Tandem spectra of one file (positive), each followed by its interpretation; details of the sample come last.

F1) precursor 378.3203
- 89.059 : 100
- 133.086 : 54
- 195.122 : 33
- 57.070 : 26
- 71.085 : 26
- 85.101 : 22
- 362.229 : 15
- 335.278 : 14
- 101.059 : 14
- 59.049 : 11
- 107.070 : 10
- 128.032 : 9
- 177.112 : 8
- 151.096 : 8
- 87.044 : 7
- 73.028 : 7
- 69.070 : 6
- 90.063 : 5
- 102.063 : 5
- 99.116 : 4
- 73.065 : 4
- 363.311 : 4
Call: Ion formula C20H44NO5+; adduct and structure open. Likely class: Organooxygen compounds. Estimated probability 0.99. It comes off at 189 s.
Fragment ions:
  57.070 C4H9+
  59.049 C3H7O+
  69.070 C5H9+
  71.085 C5H11+
  73.028 C3H5O2+
  85.101 C6H13+
  87.044 C4H7O2+
  99.116 C7H15+
  101.059 C5H9O2+
  107.070 C4H11O3+
  151.096 C6H15O4+
  195.122 C8H19O5+
  335.278 C18H39O5+ loss of C2H5N

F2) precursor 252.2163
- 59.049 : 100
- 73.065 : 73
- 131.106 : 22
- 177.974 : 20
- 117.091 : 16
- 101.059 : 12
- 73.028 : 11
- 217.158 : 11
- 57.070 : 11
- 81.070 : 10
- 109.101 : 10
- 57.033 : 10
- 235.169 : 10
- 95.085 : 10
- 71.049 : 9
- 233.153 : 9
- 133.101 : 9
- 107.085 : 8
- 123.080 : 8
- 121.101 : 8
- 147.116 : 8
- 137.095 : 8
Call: C12H30NO4+; most likely C12H26O4 as [M+NH4]+. No structure assigned. Likely class: Organooxygen compounds. Estimated probability 0.95. It comes off at 187 s.
Fragment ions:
  57.033 C3H5O+
  57.070 C4H9+
  59.049 C3H7O+
  71.049 C4H7O+
  73.028 C3H5O2+
  73.065 C4H9O+
  81.070 C6H9+
  95.085 C7H11+
  101.059 C5H9O2+
  107.085 C8H11+
  109.101 C8H13+
  117.091 C6H13O2+
  121.101 C9H13+
  123.080 C8H11O+
  131.106 C7H15O2+
  137.095 C9H13O+

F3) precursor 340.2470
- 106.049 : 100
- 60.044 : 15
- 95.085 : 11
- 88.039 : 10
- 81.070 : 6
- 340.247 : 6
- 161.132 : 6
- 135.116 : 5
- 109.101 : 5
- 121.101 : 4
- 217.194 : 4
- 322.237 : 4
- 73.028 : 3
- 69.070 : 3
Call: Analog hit: 3-hydroxylauroyl serine | CCCCCCCCCC(O)CC(=O)NC(CO)C(=O)O | [M+H-H2O]+ | delta +54.0470 | +C4H6. Ion formula C19H34NO4+. Treat the relationship as a lead only. It comes off at 189 s.
Fragment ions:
  60.044 C2H6NO+
  69.070 C5H9+
  81.070 C6H9+
  88.039 C3H6NO2+
  95.085 C7H11+
  106.049 C3H8NO3+
  109.101 C8H13+
  121.101 C9H13+
  135.116 C10H15+
  161.132 C12H17+
  217.194 C16H25+
  322.237 C19H32NO3+ loss of H2O
  340.247 precursor

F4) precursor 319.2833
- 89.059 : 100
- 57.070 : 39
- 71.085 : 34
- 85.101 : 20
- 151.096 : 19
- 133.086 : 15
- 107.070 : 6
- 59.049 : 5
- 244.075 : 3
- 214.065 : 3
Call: Neutral formula C18H38O4 ([M+H]+); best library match Triethylene Glycol Monododecyl Ether, SMILES C(COCCCCCCCCCCCC)OCCOCCO. The spectrum does not place double bonds or branches. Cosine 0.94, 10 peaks. It comes off at 191 s.
Fragment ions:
  57.070 C4H9+
  71.085 C5H11+
  85.101 C6H13+
  107.070 C4H11O3+
  151.096 C6H15O4+

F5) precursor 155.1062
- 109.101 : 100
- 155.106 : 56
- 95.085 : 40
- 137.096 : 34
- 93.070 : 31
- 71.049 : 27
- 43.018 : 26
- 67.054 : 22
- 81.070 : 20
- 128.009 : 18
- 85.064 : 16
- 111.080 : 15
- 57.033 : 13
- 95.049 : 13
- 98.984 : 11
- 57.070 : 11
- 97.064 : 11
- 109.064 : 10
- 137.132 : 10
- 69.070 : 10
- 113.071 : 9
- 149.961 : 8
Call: Ion formula C9H15O2+; adduct and structure open. Estimated probability 1.00. It comes off at 187 s.
Fragment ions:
  43.018 C2H3O+
  57.033 C3H5O+ loss of C6H10O
  57.070 C4H9+ loss of C5H6O2
  67.054 C5H7+ loss of C4H8O2
  69.070 C5H9+ loss of C4H6O2
  71.049 C4H7O+ loss of C5H8O
  81.070 C6H9+ loss of C3H6O2
  85.064 C5H9O+ loss of C4H6O
  93.070 C7H9+ loss of C2H6O2
  95.049 C6H7O+ loss of C3H8O
  95.085 C7H11+ loss of C2H4O2
  97.064 C6H9O+ loss of C3H6O
  109.064 C7H9O+ loss of C2H6O
  109.101 C8H13+ loss of CH2O2
  111.080 C7H11O+ loss of C2H4O
  137.096 C9H13O+ loss of H2O
  155.106 precursor

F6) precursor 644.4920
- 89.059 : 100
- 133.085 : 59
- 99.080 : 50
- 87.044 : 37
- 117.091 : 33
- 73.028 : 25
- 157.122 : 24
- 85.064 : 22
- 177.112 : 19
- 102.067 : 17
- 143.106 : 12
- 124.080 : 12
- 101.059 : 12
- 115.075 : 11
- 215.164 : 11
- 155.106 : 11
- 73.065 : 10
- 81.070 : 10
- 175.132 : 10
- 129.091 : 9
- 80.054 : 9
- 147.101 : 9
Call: C32H70NO11+; most likely C32H66O11 as [M+NH4]+. No structure assigned. Likely class: Organooxygen compounds. Estimated probability 0.96. It comes off at 188 s.
Fragment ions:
  73.028 C3H5O2+
  73.065 C4H9O+
  81.070 C6H9+
  85.064 C5H9O+
  87.044 C4H7O2+
  89.059 C4H9O2+
  99.080 C6H11O+
  101.059 C5H9O2+
  115.075 C6H11O2+
  117.091 C6H13O2+
  129.091 C7H13O2+
  143.106 C8H15O2+
  147.101 C7H15O3+
  155.106 C9H15O2+
  157.122 C9H17O2+
  175.132 C9H19O3+
  177.112 C8H17O4+
  215.164 C12H23O3+

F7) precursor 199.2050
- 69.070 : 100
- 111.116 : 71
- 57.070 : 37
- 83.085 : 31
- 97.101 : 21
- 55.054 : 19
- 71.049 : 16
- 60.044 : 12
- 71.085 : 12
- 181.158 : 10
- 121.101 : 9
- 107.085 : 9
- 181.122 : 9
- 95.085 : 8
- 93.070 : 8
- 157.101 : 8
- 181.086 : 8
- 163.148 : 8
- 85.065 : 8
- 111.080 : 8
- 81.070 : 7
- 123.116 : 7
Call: C13H27O+; most likely C13H26O as [M+H]+. No structure assigned. Estimated probability 0.94. It comes off at 182 s.
Fragment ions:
  55.054 C4H7+
  57.070 C4H9+
  69.070 C5H9+
  71.049 C4H7O+
  71.085 C5H11+
  81.070 C6H9+
  83.085 C6H11+
  85.065 C5H9O+
  95.085 C7H11+
  97.101 C7H13+
  111.116 C8H15+ loss of C5H12O

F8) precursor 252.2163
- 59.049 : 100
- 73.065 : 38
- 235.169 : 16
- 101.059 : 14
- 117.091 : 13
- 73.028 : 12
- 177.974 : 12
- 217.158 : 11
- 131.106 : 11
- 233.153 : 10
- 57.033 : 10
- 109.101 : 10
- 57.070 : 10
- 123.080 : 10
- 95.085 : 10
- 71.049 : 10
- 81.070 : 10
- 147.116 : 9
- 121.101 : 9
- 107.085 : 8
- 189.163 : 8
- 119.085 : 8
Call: C12H30NO4+; most likely C12H26O4 as [M+NH4]+. No structure assigned. Likely class: Organooxygen compounds. Estimated probability 0.94. It comes off at 185 s.
Fragment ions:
  57.033 C3H5O+
  57.070 C4H9+
  59.049 C3H7O+
  71.049 C4H7O+
  73.028 C3H5O2+
  73.065 C4H9O+
  81.070 C6H9+
  95.085 C7H11+
  101.059 C5H9O2+
  107.085 C8H11+
  109.101 C8H13+
  117.091 C6H13O2+
  119.085 C9H11+
  121.101 C9H13+
  123.080 C8H11O+
  131.106 C7H15O2+

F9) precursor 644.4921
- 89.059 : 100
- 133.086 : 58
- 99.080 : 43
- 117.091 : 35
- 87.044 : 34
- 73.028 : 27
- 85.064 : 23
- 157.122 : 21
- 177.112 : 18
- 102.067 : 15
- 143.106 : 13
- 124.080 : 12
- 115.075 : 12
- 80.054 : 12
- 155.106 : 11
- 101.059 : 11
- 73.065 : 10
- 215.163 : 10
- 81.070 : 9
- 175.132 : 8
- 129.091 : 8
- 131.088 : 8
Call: C32H70NO11+; most likely C32H66O11 as [M+NH4]+. No structure assigned. Likely class: Organooxygen compounds. Estimated probability 0.96. It comes off at 186 s.
Fragment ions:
  73.028 C3H5O2+
  73.065 C4H9O+
  81.070 C6H9+
  85.064 C5H9O+
  87.044 C4H7O2+
  89.059 C4H9O2+
  99.080 C6H11O+
  101.059 C5H9O2+
  115.075 C6H11O2+
  117.091 C6H13O2+
  129.091 C7H13O2+
  143.106 C8H15O2+
  155.106 C9H15O2+
  157.122 C9H17O2+
  175.132 C9H19O3+
  177.112 C8H17O4+
  215.163 C12H23O3+

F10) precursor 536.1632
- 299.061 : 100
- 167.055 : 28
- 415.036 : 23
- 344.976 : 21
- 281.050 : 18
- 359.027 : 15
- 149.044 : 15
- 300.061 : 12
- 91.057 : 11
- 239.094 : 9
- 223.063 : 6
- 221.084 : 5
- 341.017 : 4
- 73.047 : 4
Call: Unassigned. It comes off at 182 s.

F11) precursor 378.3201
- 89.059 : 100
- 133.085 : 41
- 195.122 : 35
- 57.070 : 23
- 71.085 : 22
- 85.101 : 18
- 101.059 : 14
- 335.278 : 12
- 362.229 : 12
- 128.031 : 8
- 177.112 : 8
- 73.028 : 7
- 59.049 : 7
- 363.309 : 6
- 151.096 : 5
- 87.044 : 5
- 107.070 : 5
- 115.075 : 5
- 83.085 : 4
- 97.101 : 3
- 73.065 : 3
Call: Ion formula C20H44NO5+; adduct and structure open. Likely class: Organooxygen compounds. Estimated probability 0.99. It comes off at 190 s.
Fragment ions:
  57.070 C4H9+
  59.049 C3H7O+
  71.085 C5H11+
  73.028 C3H5O2+
  83.085 C6H11+
  85.101 C6H13+
  87.044 C4H7O2+
  101.059 C5H9O2+
  107.070 C4H11O3+
  115.075 C6H11O2+
  151.096 C6H15O4+
  195.122 C8H19O5+
  335.278 C18H39O5+ loss of C2H5N

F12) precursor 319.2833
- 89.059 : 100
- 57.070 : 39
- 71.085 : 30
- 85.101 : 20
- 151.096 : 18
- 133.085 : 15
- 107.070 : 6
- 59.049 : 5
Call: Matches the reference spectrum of Triethylene Glycol Monododecyl Ether. Formula C18H38O4, ion [M+H]+, structure C(CCCCCCCCCC)COCCOCCOCCO. The spectrum does not place double bonds or branches. It comes off at 189 s.
Fragment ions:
  57.070 C4H9+
  71.085 C5H11+
  85.101 C6H13+
  107.070 C4H11O3+
  151.096 C6H15O4+

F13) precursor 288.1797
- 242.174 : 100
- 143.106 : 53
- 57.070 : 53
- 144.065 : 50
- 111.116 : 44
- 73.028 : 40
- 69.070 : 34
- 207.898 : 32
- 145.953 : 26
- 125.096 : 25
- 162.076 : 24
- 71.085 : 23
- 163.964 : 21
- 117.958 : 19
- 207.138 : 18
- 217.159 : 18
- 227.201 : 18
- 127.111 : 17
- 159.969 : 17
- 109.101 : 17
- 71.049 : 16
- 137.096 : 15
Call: C14H26NO5+; most likely C14H25NO5 as [M+H]+. No structure assigned. Estimated probability 0.93. It comes off at 183 s.
Fragment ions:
  57.070 C4H9+
  69.070 C5H9+
  71.049 C4H7O+
  71.085 C5H11+
  73.028 C3H5O2+
  109.101 C8H13+
  111.116 C8H15+
  125.096 C8H13O+
  127.111 C8H15O+
  137.096 C9H13O+
  143.106 C8H15O2+
  144.065 C6H10NO3+
  162.076 C6H12NO4+
  207.138 C13H19O2+ loss of CH7NO3
  242.174 C13H24NO3+ loss of CH2O2

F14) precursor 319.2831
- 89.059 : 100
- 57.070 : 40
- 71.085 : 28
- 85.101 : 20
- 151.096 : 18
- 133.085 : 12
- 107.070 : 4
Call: Level 2: Triethylene Glycol Monododecyl Ether | C18H38O4 | [M+H]+ | CCCCCCCCCCCCOCCOCCOCCO Chain, branch and double-bond positions are not determined. It comes off at 190 s.
Fragment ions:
  57.070 C4H9+
  71.085 C5H11+
  85.101 C6H13+
  107.070 C4H11O3+
  151.096 C6H15O4+

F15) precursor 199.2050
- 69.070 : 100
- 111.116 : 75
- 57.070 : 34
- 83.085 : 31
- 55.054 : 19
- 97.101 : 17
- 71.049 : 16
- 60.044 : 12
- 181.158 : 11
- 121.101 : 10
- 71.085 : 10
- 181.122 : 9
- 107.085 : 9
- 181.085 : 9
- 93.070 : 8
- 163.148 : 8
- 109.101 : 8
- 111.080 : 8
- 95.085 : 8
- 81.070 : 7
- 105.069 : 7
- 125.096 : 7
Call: C13H27O+; most likely C13H26O as [M+H]+. No structure assigned. Estimated probability 0.94. It comes off at 182 s.
Fragment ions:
  55.054 C4H7+
  57.070 C4H9+
  69.070 C5H9+
  71.049 C4H7O+
  71.085 C5H11+
  81.070 C6H9+
  83.085 C6H11+
  95.085 C7H11+
  97.101 C7H13+
  109.101 C8H13+ loss of C5H14O
  111.116 C8H15+ loss of C5H12O

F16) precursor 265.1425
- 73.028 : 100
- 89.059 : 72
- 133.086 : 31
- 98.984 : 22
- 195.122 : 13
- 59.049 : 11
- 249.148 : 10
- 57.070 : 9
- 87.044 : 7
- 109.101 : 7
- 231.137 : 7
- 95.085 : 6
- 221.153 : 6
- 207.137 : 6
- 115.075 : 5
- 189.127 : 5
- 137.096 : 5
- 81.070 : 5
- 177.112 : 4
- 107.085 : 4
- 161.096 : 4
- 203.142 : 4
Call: Ion formula C15H21O4+; adduct and structure open. Estimated probability 0.99. It comes off at 182 s.
Fragment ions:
  57.070 C4H9+
  59.049 C3H7O+
  73.028 C3H5O2+
  81.070 C6H9+
  87.044 C4H7O2+
  95.085 C7H11+
  107.085 C8H11+
  109.101 C8H13+
  115.075 C6H11O2+
  137.096 C9H13O+
  161.096 C11H13O+
  189.127 C13H17O+ loss of C2H4O3
  203.142 C14H19O+ loss of CH2O3
  207.137 C13H19O2+ loss of C2H2O2
  221.153 C14H21O2+ loss of CO2

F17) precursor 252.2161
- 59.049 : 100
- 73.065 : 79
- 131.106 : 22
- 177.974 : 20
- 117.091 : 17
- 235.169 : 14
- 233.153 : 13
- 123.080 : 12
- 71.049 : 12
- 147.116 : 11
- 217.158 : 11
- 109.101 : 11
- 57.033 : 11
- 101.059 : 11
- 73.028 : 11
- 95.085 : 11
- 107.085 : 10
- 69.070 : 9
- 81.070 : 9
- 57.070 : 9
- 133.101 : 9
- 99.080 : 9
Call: C12H30NO4+; most likely C12H26O4 as [M+NH4]+. No structure assigned. Likely class: Organooxygen compounds. Estimated probability 0.94. It comes off at 186 s.
Fragment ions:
  57.033 C3H5O+
  57.070 C4H9+
  59.049 C3H7O+
  69.070 C5H9+
  71.049 C4H7O+
  73.028 C3H5O2+
  73.065 C4H9O+
  81.070 C6H9+
  95.085 C7H11+
  99.080 C6H11O+
  101.059 C5H9O2+
  107.085 C8H11+
  109.101 C8H13+
  117.091 C6H13O2+
  123.080 C8H11O+
  131.106 C7H15O2+

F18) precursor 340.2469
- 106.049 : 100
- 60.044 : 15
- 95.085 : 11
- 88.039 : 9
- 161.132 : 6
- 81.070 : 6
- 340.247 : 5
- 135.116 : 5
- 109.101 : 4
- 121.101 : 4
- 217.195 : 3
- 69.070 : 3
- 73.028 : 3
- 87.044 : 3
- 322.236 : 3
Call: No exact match. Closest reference: 3-hydroxylauroyl serine, CCCCCCCCCC(O)CC(=O)NC(CO)C(=O)O ([M+H-H2O]+ 286.2013), shifted by +54.0470 (+C4H6). That gives C19H34NO4+. Treat the relationship as a lead only. It comes off at 192 s.
Fragment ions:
  60.044 C2H6NO+
  69.070 C5H9+
  81.070 C6H9+
  88.039 C3H6NO2+
  95.085 C7H11+
  106.049 C3H8NO3+
  109.101 C8H13+
  121.101 C9H13+
  135.116 C10H15+
  161.132 C12H17+
  217.195 C16H25+
  322.236 C19H32NO3+ loss of H2O
  340.247 precursor

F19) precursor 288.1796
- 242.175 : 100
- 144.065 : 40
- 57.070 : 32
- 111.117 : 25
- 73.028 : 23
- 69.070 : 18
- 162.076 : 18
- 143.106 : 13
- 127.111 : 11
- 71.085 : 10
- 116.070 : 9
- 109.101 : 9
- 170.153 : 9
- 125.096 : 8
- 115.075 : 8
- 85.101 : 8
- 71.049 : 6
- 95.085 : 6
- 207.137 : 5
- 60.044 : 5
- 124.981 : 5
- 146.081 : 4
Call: C14H26NO5+; most likely C14H25NO5 as [M+H]+. No structure assigned. Estimated probability 0.98. It comes off at 182 s.
Fragment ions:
  57.070 C4H9+
  60.044 C2H6NO+
  69.070 C5H9+
  71.049 C4H7O+
  71.085 C5H11+
  73.028 C3H5O2+
  85.101 C6H13+
  95.085 C7H11+
  109.101 C8H13+
  111.117 C8H15+
  115.075 C6H11O2+
  116.070 C5H10NO2+
  125.096 C8H13O+
  127.111 C8H15O+
  143.106 C8H15O2+
  144.065 C6H10NO3+
  146.081 C6H12NO3+
  162.076 C6H12NO4+
  170.153 C10H20NO+
  207.137 C13H19O2+ loss of CH7NO3
  242.175 C13H24NO3+ loss of CH2O2

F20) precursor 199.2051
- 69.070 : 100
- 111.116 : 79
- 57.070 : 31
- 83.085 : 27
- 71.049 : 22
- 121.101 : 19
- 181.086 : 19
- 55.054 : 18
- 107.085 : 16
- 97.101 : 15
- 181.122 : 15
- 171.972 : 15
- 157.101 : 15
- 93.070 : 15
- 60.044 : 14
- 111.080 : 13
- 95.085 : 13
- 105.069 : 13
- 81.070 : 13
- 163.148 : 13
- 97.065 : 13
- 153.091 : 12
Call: C13H27O+; most likely C13H26O as [M+H]+. No structure assigned. Estimated probability 0.94. It comes off at 183 s.
Fragment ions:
  55.054 C4H7+
  57.070 C4H9+
  69.070 C5H9+
  71.049 C4H7O+
  81.070 C6H9+
  83.085 C6H11+
  95.085 C7H11+
  97.101 C7H13+
  111.116 C8H15+ loss of C5H12O

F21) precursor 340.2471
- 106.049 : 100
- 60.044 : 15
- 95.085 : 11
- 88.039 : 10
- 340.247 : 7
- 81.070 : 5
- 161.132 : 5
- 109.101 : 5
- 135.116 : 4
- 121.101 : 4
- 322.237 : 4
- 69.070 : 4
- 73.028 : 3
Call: Level 3: related to the [M+H-H2O]+ ion of 3-hydroxylauroyl serine, CCCCCCCCCC(O)CC(=O)NC(CO)C(=O)O, with +C4H6 (+54.0470 Da). That gives C19H34NO4+. Treat the relationship as a lead only. It comes off at 190 s.
Fragment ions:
  60.044 C2H6NO+
  69.070 C5H9+
  81.070 C6H9+
  88.039 C3H6NO2+
  95.085 C7H11+
  106.049 C3H8NO3+
  109.101 C8H13+
  121.101 C9H13+
  135.116 C10H15+
  161.132 C12H17+
  322.237 C19H32NO3+ loss of H2O
  340.247 precursor

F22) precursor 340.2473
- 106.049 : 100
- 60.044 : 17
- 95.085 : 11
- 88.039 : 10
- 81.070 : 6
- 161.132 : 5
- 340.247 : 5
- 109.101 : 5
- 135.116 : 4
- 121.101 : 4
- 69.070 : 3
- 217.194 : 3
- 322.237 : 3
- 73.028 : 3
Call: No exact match. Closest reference: 3-hydroxylauroyl serine, CCCCCCCCCC(O)CC(=O)NC(CO)C(=O)O ([M+H-H2O]+ 286.2013), shifted by +54.0470 (+C4H6). That gives C19H34NO4+. The formula is firmer than the structure. It comes off at 191 s.
Fragment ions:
  60.044 C2H6NO+
  69.070 C5H9+
  81.070 C6H9+
  88.039 C3H6NO2+
  95.085 C7H11+
  106.049 C3H8NO3+
  109.101 C8H13+
  121.101 C9H13+
  135.116 C10H15+
  161.132 C12H17+
  217.194 C16H25+
  322.237 C19H32NO3+ loss of H2O
  340.247 precursor

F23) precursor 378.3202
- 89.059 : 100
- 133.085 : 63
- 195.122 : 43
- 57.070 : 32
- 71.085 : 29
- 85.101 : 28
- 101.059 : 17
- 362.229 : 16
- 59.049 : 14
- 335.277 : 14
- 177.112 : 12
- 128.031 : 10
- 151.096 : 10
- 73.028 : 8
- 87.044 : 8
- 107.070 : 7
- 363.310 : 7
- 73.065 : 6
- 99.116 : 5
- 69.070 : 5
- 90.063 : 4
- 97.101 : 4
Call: Ion formula C20H44NO5+; adduct and structure open. Likely class: Organooxygen compounds. Estimated probability 0.99. It comes off at 189 s.
Fragment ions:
  57.070 C4H9+
  59.049 C3H7O+
  69.070 C5H9+
  71.085 C5H11+
  73.028 C3H5O2+
  73.065 C4H9O+
  85.101 C6H13+
  87.044 C4H7O2+
  99.116 C7H15+
  101.059 C5H9O2+
  107.070 C4H11O3+
  151.096 C6H15O4+
  195.122 C8H19O5+
  335.277 C18H39O5+ loss of C2H5N

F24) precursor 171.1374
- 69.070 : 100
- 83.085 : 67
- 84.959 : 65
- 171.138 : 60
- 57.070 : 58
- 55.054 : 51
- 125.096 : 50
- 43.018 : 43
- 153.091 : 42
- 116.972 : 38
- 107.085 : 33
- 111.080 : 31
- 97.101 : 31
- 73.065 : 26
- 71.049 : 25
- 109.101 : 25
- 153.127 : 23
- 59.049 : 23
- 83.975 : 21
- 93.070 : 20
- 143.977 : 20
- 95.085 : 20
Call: C10H19O2+; most likely C10H18O2 as [M+H]+. No structure assigned. Estimated probability 1.00. It comes off at 183 s.
Fragment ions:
  43.018 C2H3O+
  55.054 C4H7+
  57.070 C4H9+
  59.049 C3H7O+
  69.070 C5H9+
  71.049 C4H7O+
  73.065 C4H9O+ loss of C6H10O
  83.085 C6H11+ loss of C4H8O2
  93.070 C7H9+ loss of C3H10O2
  95.085 C7H11+ loss of C3H8O2
  97.101 C7H13+ loss of C3H6O2
  107.085 C8H11+ loss of C2H8O2
  109.101 C8H13+ loss of C2H6O2
  111.080 C7H11O+ loss of C3H8O
  125.096 C8H13O+ loss of C2H6O
  153.127 C10H17O+ loss of H2O
  171.138 precursor
Chance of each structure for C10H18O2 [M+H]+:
  Citronellic acid, CC(C)=CCCC(C)CC(=O)O 0.16
  other 0.84

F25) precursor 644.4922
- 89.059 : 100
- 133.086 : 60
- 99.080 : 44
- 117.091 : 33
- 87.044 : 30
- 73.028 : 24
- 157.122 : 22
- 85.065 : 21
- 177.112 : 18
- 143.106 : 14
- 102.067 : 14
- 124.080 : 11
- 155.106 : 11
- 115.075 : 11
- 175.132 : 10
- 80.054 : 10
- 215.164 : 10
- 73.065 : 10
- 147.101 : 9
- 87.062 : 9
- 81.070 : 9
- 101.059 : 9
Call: C32H70NO11+; most likely C32H66O11 as [M+NH4]+. No structure assigned. Likely class: Organooxygen compounds. Estimated probability 0.96. It comes off at 189 s.
Fragment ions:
  73.028 C3H5O2+
  73.065 C4H9O+
  81.070 C6H9+
  85.065 C5H9O+
  87.044 C4H7O2+
  89.059 C4H9O2+
  99.080 C6H11O+
  101.059 C5H9O2+
  115.075 C6H11O2+
  117.091 C6H13O2+
  143.106 C8H15O2+
  147.101 C7H15O3+
  155.106 C9H15O2+
  157.122 C9H17O2+
  175.132 C9H19O3+
  177.112 C8H17O4+
  215.164 C12H23O3+

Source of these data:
Sample origin: Archangium primigenium
MS platform: Orbitrap Fusion
Run details: method: Orbitrap Fusion
Title: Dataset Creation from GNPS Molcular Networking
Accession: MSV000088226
